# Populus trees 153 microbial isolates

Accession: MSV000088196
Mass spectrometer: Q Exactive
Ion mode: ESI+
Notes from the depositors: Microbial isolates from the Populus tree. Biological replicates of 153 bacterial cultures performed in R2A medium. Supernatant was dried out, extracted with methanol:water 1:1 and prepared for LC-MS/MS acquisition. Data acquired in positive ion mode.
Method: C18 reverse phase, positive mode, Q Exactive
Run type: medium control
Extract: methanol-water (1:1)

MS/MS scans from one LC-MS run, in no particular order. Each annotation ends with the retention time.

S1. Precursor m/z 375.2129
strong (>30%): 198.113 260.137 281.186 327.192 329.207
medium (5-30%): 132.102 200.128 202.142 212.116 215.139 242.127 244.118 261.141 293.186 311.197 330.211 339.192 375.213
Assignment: Ion C17H31N2O7+, likely [M+H]+ of C17H30N2O7; structure open. Confidence 0.96. RT = 166 s.
Assigned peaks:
m/z 375.213 C17H31N2O7+ (precursor)
m/z 339.192 C17H27N2O5+ (loss of 2 H2O)
m/z 329.207 C16H29N2O5+ (loss of CH2O2)
m/z 327.192 C16H27N2O5+ (loss of CH4O2)
m/z 311.197 C16H27N2O4+ (loss of CH2O2 + H2O)
m/z 293.186 C16H25N2O3+ (loss of CH6O4)
m/z 281.186 C15H25N2O3+ (loss of C2H6O4)
m/z 244.118 C11H18NO5+ (loss of C6H13NO2)
m/z 215.139 C10H19N2O3+ (loss of C7H12O4)
m/z 200.128 C10H18NO3+ (loss of C7H13NO4)
m/z 198.113 C10H16NO3+ (loss of C7H15NO4)
m/z 132.102 C6H14NO2+

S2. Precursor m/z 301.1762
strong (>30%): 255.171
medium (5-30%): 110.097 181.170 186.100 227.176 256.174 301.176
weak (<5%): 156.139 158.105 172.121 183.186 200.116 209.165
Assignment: Ion C14H25N2O5+, likely [M+H]+ of C14H24N2O5; structure open. Likely class: Carboxylic acids and derivatives. Confidence 0.89. RT = 157 s.
Assigned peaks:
m/z 301.176 C14H25N2O5+ (precursor)
m/z 255.171 C13H23N2O3+ (loss of CH2O2)
m/z 227.176 C12H23N2O2+ (loss of C2H2O3)
m/z 181.170 C11H21N2+ (loss of C3H4O5)
m/z 110.097 C7H12N+ (loss of C7H13NO5)

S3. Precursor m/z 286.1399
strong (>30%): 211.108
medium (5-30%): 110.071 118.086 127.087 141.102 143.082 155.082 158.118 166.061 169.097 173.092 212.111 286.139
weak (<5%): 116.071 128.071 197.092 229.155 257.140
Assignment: Ion C12H20N3O5+, likely [M+H]+ of C12H19N3O5; structure open. Confidence 0.73. RT = 62 s.
Assigned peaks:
m/z 286.139 C12H20N3O5+ (precursor)
m/z 211.108 C10H15N2O3+ (loss of C2H5NO2)
m/z 197.092 C9H13N2O3+ (loss of C3H7NO2)
m/z 173.092 C7H13N2O3+ (loss of C5H7NO2)
m/z 169.097 C8H13N2O2+ (loss of C4H7NO3)
m/z 166.061 C7H8N3O2+ (loss of C5H12O3)
m/z 158.118 C8H16NO2+ (loss of C4H4N2O3)
m/z 155.082 C7H11N2O2+ (loss of C5H9NO3)
m/z 143.082 C6H11N2O2+ (loss of C6H9NO3)
m/z 141.102 C7H13N2O+ (loss of C5H7NO4)
m/z 127.087 C6H11N2O+ (loss of C6H9NO4)
m/z 118.086 C5H12NO2+ (loss of C7H8N2O3)
m/z 110.071 C5H8N3+ (loss of C7H12O5)

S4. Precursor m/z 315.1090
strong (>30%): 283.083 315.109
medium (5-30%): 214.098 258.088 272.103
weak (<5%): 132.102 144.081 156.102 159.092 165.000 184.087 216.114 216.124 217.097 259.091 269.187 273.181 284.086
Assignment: Ion C15H15N4O4+, likely [M+H]+ of C15H14N4O4; structure open. Confidence 0.90. RT = 187 s.
Assigned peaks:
m/z 315.109 C15H15N4O4+ (precursor)
m/z 283.083 C14H11N4O3+ (loss of CH4O)
m/z 272.103 C14H14N3O3+ (loss of HNCO)
m/z 258.088 C13H12N3O3+ (loss of C2H3NO)
m/z 217.097 C12H13N2O2+ (loss of C3H2N2O2)
m/z 216.114 C12H14N3O+ (loss of C3HNO3)
m/z 214.098 C12H12N3O+ (loss of C3H3NO3)
m/z 184.087 C11H10N3+ (loss of C4H5NO4)
m/z 159.092 C10H11N2+ (loss of C5H4N2O4)
m/z 144.081 C10H10N+ (loss of C5H5N3O4)

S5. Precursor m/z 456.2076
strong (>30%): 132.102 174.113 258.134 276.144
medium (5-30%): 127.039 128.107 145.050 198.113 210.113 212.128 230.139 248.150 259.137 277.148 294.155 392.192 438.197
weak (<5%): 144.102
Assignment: Ion C18H34NO12+, likely [M+H]+ of C18H33NO12; structure open. Confidence 0.99. RT = 36 s.
Assigned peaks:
m/z 438.197 C18H32NO11+ (loss of H2O)
m/z 392.192 C17H30NO9+ (loss of CH2O2 + H2O)
m/z 294.155 C12H24NO7+ (loss of C6H10O5)
m/z 276.144 C12H22NO6+ (loss of C6H12O6)
m/z 258.134 C12H20NO5+ (loss of C6H14O7)
m/z 248.150 C11H22NO5+
m/z 230.139 C11H20NO4+
m/z 212.128 C11H18NO3+
m/z 210.113 C11H16NO3+
m/z 198.113 C10H16NO3+
m/z 174.113 C8H16NO3+
m/z 145.050 C6H9O4+
m/z 144.102 C7H14NO2+
m/z 132.102 C6H14NO2+
m/z 128.107 C7H14NO+
m/z 127.039 C6H7O3+

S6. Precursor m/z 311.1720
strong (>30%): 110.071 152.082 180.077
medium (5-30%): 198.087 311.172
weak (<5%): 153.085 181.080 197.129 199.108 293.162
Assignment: Ion C14H23N4O4+, likely [M+H]+ of C14H22N4O4; structure open. Likely class: Carboxylic acids and derivatives. Confidence 0.99. RT = 88 s.
Chance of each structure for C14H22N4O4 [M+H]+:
CC(=O)NC(Cc1cnc[nH]1)C(=O)NC(CC(C)C)C(=O)O (in silico) 6%
CCC(C)C(NC(=O)C(Cc1cnc[nH]1)NC(C)=O)C(=O)O (in silico) 5%
none of these 89%
Assigned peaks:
m/z 311.172 C14H23N4O4+ (precursor)
m/z 198.087 C8H12N3O3+ (loss of C6H11NO)
m/z 180.077 C8H10N3O2+ (loss of C6H13NO2)
m/z 152.082 C7H10N3O+ (loss of C7H13NO3)
m/z 110.071 C5H8N3+

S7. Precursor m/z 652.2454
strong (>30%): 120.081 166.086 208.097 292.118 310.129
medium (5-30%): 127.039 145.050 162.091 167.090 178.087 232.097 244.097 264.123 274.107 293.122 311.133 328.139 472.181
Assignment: The ion is C27H42NO17+. Confidence 1.00. RT = 59 s.
Assigned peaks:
m/z 472.181 C21H30NO11+ (loss of C6H12O6)
m/z 328.139 C15H22NO7+
m/z 310.129 C15H20NO6+
m/z 292.118 C15H18NO5+
m/z 274.107 C15H16NO4+
m/z 264.123 C14H18NO4+
m/z 244.097 C14H14NO3+
m/z 232.097 C13H14NO3+
m/z 208.097 C11H14NO3+
m/z 178.087 C10H12NO2+
m/z 166.086 C9H12NO2+
m/z 162.091 C10H12NO+
m/z 145.050 C6H9O4+
m/z 127.039 C6H7O3+
m/z 120.081 C8H10N+

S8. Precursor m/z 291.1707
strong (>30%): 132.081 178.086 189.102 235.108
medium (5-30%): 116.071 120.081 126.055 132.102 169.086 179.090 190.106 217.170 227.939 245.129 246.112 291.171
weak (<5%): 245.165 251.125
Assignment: Ion C16H23N2O3+, likely [M+H]+ of C16H22N2O3; structure open. Confidence 0.87. RT = 188 s.
Assigned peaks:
m/z 291.171 C16H23N2O3+ (precursor)
m/z 246.112 C14H16NO3+ (loss of C2H7N)
m/z 245.165 C15H21N2O+ (loss of CH2O2)
m/z 245.129 C14H17N2O2+ (loss of C2H6O)
m/z 235.108 C12H15N2O3+ (loss of C4H8)
m/z 217.170 C14H21N2+ (loss of C2H2O3)
m/z 189.102 C11H13N2O+ (loss of C5H10O2)
m/z 178.086 C10H12NO2+ (loss of C6H11NO)
m/z 169.086 C9H13O3+ (loss of C7H10N2)
m/z 132.102 C6H14NO2+ (loss of C10H9NO)
m/z 132.081 C9H10N+ (loss of C7H13NO3)
m/z 126.055 C6H8NO2+ (loss of C10H15NO)
m/z 120.081 C8H10N+ (loss of C8H13NO3)
m/z 116.071 C5H10NO2+ (loss of C11H13NO)

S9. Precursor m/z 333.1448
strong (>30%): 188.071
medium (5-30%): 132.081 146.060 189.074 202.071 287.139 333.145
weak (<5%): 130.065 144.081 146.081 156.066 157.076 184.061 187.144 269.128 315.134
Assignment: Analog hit: a known compound | O=C(O)CCCC(NC(Cc1c[nH]c2ccccc12)C(=O)O)C(=O)O | [M+H]+ | delta -15.9949 | -O. Ion C17H21N2O5+, neutral C17H20N2O5. Likely change: one oxygen fewer (a deoxy form). Treat the relationship as a lead only. RT = 120 s.
Assigned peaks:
m/z 333.145 C17H21N2O5+ (precursor)
m/z 287.139 C16H19N2O3+ (loss of CH2O2)
m/z 269.128 C16H17N2O2+ (loss of CH2O2 + H2O)
m/z 202.071 C8H12NO5+ (loss of C9H9N)
m/z 188.071 C11H10NO2+ (loss of C6H11NO3)
m/z 156.066 C7H10NO3+ (loss of C10H11NO2)
m/z 146.081 C6H12NO3+ (loss of C11H9NO2)
m/z 146.060 C9H8NO+ (loss of C8H13NO4)
m/z 144.081 C10H10N+ (loss of C7H11NO5)
m/z 132.081 C9H10N+
m/z 130.065 C9H8N+

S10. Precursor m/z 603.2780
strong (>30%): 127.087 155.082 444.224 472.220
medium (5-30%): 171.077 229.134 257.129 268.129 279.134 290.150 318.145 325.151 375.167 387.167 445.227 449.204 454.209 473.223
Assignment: Ion C28H39N6O9+, likely [M+H]+ of C28H38N6O9; structure open. Confidence 0.99. RT = 131 s.
Chance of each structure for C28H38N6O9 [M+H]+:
NCC(=O)N1CCCC1C(=O)N1CC(O)CC1C(=O)NCC(=O)NC(Cc1ccccc1)C(=O)N1CC(O)CC1C(=O)O (in silico) 17%
NCC(=O)N1CCCC1C(=O)NC(Cc1ccc(O)cc1)C(=O)NCC(=O)N1CCCC1C(=O)N1CC(O)CC1C(=O)O 3%
none of these 80%
Assigned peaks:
m/z 472.220 C23H30N5O6+ (loss of C5H9NO3)
m/z 449.204 C21H29N4O7+ (loss of C7H10N2O2)
m/z 387.167 C19H23N4O5+
m/z 375.167 C18H23N4O5+
m/z 318.145 C16H20N3O4+
m/z 290.150 C15H20N3O3+
m/z 279.134 C14H19N2O4+
m/z 268.129 C12H18N3O4+
m/z 257.129 C15H17N2O2+
m/z 229.134 C14H17N2O+
m/z 171.077 C7H11N2O3+
m/z 155.082 C7H11N2O2+
m/z 127.087 C6H11N2O+

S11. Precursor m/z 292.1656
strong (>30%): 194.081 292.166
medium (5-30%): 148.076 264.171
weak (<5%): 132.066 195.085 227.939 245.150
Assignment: Level 4: C15H22N3O3+. RT = 102 s.
Assigned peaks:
m/z 292.166 C15H22N3O3+ (precursor)
m/z 264.171 C14H22N3O2+ (loss of CO)
m/z 194.081 C10H12NO3+ (loss of C5H10N2)
m/z 148.076 C9H10NO+ (loss of C6H12N2O2)
m/z 132.066 C5H10NO3+ (loss of C10H12N2)

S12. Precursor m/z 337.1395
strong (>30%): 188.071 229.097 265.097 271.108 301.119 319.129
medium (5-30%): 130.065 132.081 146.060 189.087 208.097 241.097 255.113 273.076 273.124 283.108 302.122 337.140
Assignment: Ion C16H21N2O6+, likely [M+H]+ of C16H20N2O6; structure open. Confidence 0.85. RT = 58 s.
Assigned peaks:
m/z 337.140 C16H21N2O6+ (precursor)
m/z 319.129 C16H19N2O5+ (loss of H2O)
m/z 301.119 C16H17N2O4+ (loss of 2 H2O)
m/z 283.108 C16H15N2O3+ (loss of 3 H2O)
m/z 273.124 C15H17N2O3+ (loss of CH2O2 + H2O)
m/z 273.076 C15H13O5+ (loss of CH8N2O)
m/z 271.108 C15H15N2O3+ (loss of CH6O3)
m/z 265.097 C16H13N2O2+ (loss of H8O4)
m/z 255.113 C15H15N2O2+ (loss of CH6O4)
m/z 241.097 C14H13N2O2+ (loss of C2H8O4)
m/z 229.097 C13H13N2O2+ (loss of C3H8O4)
m/z 208.097 C11H14NO3+ (loss of C5H7NO3)
m/z 189.087 C7H13N2O4+ (loss of C9H8O2)
m/z 188.071 C11H10NO2+ (loss of C5H11NO4)
m/z 146.060 C9H8NO+ (loss of C7H13NO5)
m/z 132.081 C9H10N+
m/z 130.065 C9H8N+

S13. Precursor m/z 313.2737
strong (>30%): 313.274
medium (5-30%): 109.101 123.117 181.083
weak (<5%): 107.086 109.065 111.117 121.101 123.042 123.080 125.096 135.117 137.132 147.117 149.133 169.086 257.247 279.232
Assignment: The ion is C19H37O3+. Confidence 0.92. RT = 464 s.
Assigned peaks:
m/z 313.274 C19H37O3+ (precursor)
m/z 279.232 C18H31O2+ (loss of CH6O)
m/z 257.247 C16H33O2+ (loss of C3H4O)
m/z 149.133 C11H17+ (loss of C8H20O3)
m/z 147.117 C11H15+ (loss of C8H22O3)
m/z 137.132 C10H17+ (loss of C9H20O3)
m/z 135.117 C10H15+ (loss of C9H22O3)
m/z 125.096 C8H13O+ (loss of C11H24O2)
m/z 123.117 C9H15+ (loss of C10H22O3)
m/z 123.080 C8H11O+ (loss of C11H26O2)
m/z 121.101 C9H13+ (loss of C10H24O3)
m/z 111.117 C8H15+
m/z 109.101 C8H13+
m/z 109.065 C7H9O+
m/z 107.086 C8H11+

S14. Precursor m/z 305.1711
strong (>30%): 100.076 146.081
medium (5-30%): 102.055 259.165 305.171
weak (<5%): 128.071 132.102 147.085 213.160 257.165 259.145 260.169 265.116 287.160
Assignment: Ion C13H25N2O6+, likely [M+H]+ of C13H24N2O6; structure open. Likely class: Carboxylic acids and derivatives. Confidence 1.00. RT = 116 s.
Assigned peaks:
m/z 305.171 C13H25N2O6+ (precursor)
m/z 259.165 C12H23N2O4+ (loss of CH2O2)
m/z 146.081 C6H12NO3+ (loss of C7H13NO3)
m/z 102.055 C4H8NO2+
m/z 100.076 C5H10NO+

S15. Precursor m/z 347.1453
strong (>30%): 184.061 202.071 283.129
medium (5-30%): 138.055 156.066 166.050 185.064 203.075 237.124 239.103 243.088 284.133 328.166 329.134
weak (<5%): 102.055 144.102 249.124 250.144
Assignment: Ion C14H23N2O8+, likely [M+H]+ of C14H22N2O8; structure open. Likely class: Carboxylic acids and derivatives. Confidence 0.99. RT = 149 s.
Assigned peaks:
m/z 329.134 C14H21N2O7+ (loss of H2O)
m/z 283.129 C13H19N2O5+ (loss of CH2O2 + H2O)
m/z 249.124 C13H17N2O3+ (loss of CH6O5)
m/z 239.103 C11H15N2O4+ (loss of C3H8O4)
m/z 237.124 C12H17N2O3+ (loss of C2H6O5)
m/z 202.071 C8H12NO5+ (loss of C6H11NO3)
m/z 184.061 C8H10NO4+ (loss of C6H13NO4)
m/z 166.050 C8H8NO3+ (loss of C6H15NO5)
m/z 156.066 C7H10NO3+ (loss of C7H13NO5)
m/z 144.102 C7H14NO2+
m/z 138.055 C7H8NO2+
m/z 102.055 C4H8NO2+

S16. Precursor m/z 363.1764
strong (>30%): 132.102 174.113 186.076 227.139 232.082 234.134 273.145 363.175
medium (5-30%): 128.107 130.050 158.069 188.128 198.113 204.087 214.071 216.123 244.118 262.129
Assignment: Ion C15H27N2O8+, likely [M+H]+ of C15H26N2O8; structure open. Confidence 0.98. RT = 162 s.
Assigned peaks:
m/z 363.175 C15H27N2O8+ (precursor)
m/z 273.145 C12H21N2O5+ (loss of C3H6O3)
m/z 262.129 C11H20NO6+ (loss of C4H7NO2)
m/z 244.118 C11H18NO5+ (loss of C4H9NO3)
m/z 234.134 C10H20NO5+ (loss of C5H7NO3)
m/z 232.082 C9H14NO6+ (loss of C6H13NO2)
m/z 227.139 C11H19N2O3+ (loss of C4H8O5)
m/z 216.123 C10H18NO4+ (loss of C5H9NO4)
m/z 214.071 C9H12NO5+ (loss of C6H15NO3)
m/z 204.087 C8H14NO5+ (loss of C7H13NO3)
m/z 198.113 C10H16NO3+ (loss of C5H11NO5)
m/z 188.128 C9H18NO3+ (loss of C6H9NO5)
m/z 186.076 C8H12NO4+ (loss of C7H15NO4)
m/z 174.113 C8H16NO3+ (loss of C7H11NO5)
m/z 132.102 C6H14NO2+
m/z 130.050 C5H8NO3+
m/z 128.107 C7H14NO+

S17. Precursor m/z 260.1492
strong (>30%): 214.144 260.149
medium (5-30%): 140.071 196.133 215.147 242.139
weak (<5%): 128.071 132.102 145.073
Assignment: Ion C12H22NO5+, likely [M+H]+ of C12H21NO5; structure open. Likely class: Carboxylic acids and derivatives. Confidence 0.98. RT = 42 s.
Assigned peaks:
m/z 260.149 C12H22NO5+ (precursor)
m/z 242.139 C12H20NO4+ (loss of H2O)
m/z 214.144 C11H20NO3+ (loss of CH2O2)
m/z 196.133 C11H18NO2+ (loss of CH2O2 + H2O)
m/z 140.071 C7H10NO2+ (loss of C5H12O3)
m/z 132.102 C6H14NO2+ (loss of C6H8O3)
m/z 128.071 C6H10NO2+ (loss of C6H12O3)

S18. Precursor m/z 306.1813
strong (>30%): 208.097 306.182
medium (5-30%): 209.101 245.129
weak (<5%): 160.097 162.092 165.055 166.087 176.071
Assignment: Best ion formula, uncertain: C16H24N3O3+. Another ion of the same compound would help confirm this. Confidence 0.88. RT = 103 s.
Assigned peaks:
m/z 306.182 C16H24N3O3+ (precursor)
m/z 245.129 C14H17N2O2+ (loss of C2H7NO)
m/z 208.097 C11H14NO3+ (loss of C5H10N2)
m/z 162.092 C10H12NO+ (loss of C6H12N2O2)

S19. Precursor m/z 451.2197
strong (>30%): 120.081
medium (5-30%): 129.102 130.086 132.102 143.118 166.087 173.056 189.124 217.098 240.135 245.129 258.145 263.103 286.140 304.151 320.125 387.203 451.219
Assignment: Ion C21H31N4O7+, likely [M+H]+ of C21H30N4O7; structure open. Confidence 0.97. RT = 158 s.
Assigned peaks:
m/z 451.219 C21H31N4O7+ (precursor)
m/z 387.203 C20H27N4O4+ (loss of CH2O2 + H2O)
m/z 320.125 C15H18N3O5+ (loss of C6H13NO2)
m/z 304.151 C12H22N3O6+ (loss of C9H9NO)
m/z 286.140 C12H20N3O5+ (loss of C9H11NO2)
m/z 263.103 C13H15N2O4+ (loss of C8H16N2O3)
m/z 258.145 C11H20N3O4+ (loss of C10H11NO3)
m/z 245.129 C14H17N2O2+
m/z 240.135 C11H18N3O3+
m/z 217.098 C12H13N2O2+
m/z 189.124 C8H17N2O3+
m/z 173.056 C6H9N2O4+
m/z 166.087 C9H12NO2+
m/z 143.118 C7H15N2O+
m/z 132.102 C6H14NO2+
m/z 130.086 C6H12NO2+
m/z 129.102 C6H13N2O+
m/z 120.081 C8H10N+

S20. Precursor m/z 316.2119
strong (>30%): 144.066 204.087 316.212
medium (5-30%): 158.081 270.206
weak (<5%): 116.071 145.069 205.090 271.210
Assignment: Ion C16H30NO5+, likely [M+H]+ of C16H29NO5; structure open. Likely class: Carboxylic acids and derivatives. Confidence 0.99. RT = 266 s.
Assigned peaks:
m/z 316.212 C16H30NO5+ (precursor)
m/z 270.206 C15H28NO3+ (loss of CH2O2)
m/z 204.087 C8H14NO5+ (loss of C8H16)
m/z 158.081 C7H12NO3+ (loss of C9H18O2)
m/z 144.066 C6H10NO3+ (loss of C10H20O2)

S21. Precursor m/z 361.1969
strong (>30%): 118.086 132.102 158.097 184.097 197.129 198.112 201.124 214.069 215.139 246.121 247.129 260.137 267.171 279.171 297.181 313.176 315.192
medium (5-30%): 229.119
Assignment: Ion C16H29N2O7+, likely [M+H]+ of C16H28N2O7; structure open. Likely class: Carboxylic acids and derivatives. Confidence 0.94. RT = 127 s.
Assigned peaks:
m/z 315.192 C15H27N2O5+ (loss of CH2O2)
m/z 313.176 C15H25N2O5+ (loss of CH4O2)
m/z 297.181 C15H25N2O4+ (loss of CH2O2 + H2O)
m/z 279.171 C15H23N2O3+ (loss of CH6O4)
m/z 267.171 C14H23N2O3+ (loss of C2H6O4)
m/z 247.129 C10H19N2O5+ (loss of C6H10O2)
m/z 229.119 C10H17N2O4+ (loss of C6H12O3)
m/z 215.139 C10H19N2O3+ (loss of C6H10O4)
m/z 201.124 C9H17N2O3+ (loss of C7H12O4)
m/z 198.112 C10H16NO3+ (loss of C6H13NO4)
m/z 197.129 C10H17N2O2+ (loss of C6H12O5)
m/z 184.097 C9H14NO3+ (loss of C7H15NO4)
m/z 158.097 C11H12N+
m/z 132.102 C6H14NO2+
m/z 118.086 C5H12NO2+

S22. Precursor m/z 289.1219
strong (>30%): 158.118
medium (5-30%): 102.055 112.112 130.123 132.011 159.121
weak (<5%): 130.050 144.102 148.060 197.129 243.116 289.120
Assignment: Formula only (level 4): C12H20N2O4S, [M+H]+. RT = 94 s.
Assigned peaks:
m/z 289.120 C12H21N2O4S+ (precursor)
m/z 158.118 C8H16NO2+ (loss of C4H5NO2S)
m/z 148.060 C5H10NO4+ (loss of C7H11NS)
m/z 132.011 C4H6NO2S+ (loss of C8H15NO2)
m/z 130.123 C7H16NO+ (loss of C5H5NO3S)
m/z 112.112 C7H14N+ (loss of C5H7NO4S)
m/z 102.055 C4H8NO2+ (loss of C8H13NO2S)
